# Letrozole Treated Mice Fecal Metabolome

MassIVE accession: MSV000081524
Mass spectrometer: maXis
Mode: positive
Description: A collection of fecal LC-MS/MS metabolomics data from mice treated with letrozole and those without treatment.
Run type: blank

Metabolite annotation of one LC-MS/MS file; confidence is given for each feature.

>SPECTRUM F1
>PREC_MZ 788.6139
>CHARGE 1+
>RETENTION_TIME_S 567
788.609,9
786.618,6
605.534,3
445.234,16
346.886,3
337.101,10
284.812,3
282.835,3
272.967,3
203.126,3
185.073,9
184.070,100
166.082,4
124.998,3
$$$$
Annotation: phosphatidylcholine; PC 36:1; C44H86NO8P; [M+H]+.
Fragment ions: 788.609: C44H87NO8P+ precursor; 184.070: C9H12O4+•

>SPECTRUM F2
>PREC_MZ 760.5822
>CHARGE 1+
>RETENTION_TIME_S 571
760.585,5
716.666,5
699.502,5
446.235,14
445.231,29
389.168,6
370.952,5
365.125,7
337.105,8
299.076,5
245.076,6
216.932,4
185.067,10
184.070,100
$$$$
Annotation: Fragments are those of a phosphatidylcholine. Mass fits PC 34:1, C42H82NO8P, as [M+H]+. Only the total of carbons and double bonds is known.
Fragment ions: 760.585: C42H83NO8P+ precursor; 389.168: C18H30O7P+; 245.076: C7H18O7P+; 185.067: C8H11NO4+•; 184.070: C5H15NO4P+

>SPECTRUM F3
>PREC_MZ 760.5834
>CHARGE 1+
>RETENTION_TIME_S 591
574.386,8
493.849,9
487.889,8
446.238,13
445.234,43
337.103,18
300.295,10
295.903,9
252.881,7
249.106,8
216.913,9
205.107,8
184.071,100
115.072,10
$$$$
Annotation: Level 3: PC 34:1 | C42H82NO8P | [M+H]+.
Fragment ions: 184.071: C5H15NO4P+

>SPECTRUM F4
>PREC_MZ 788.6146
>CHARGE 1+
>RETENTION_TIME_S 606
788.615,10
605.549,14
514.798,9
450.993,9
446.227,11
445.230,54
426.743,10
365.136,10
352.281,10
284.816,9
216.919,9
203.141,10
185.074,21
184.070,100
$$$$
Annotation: Lipid: PC 36:1 (C44H86NO8P, [M+H]+). Only the total of carbons and double bonds is known.
Fragment ions: 788.615: C44H87NO8P+ precursor; 605.549: C42H71NO+•; 352.281: C21H38NO3+; 203.141: C14H19O+; 184.070: C5H15NO4P+
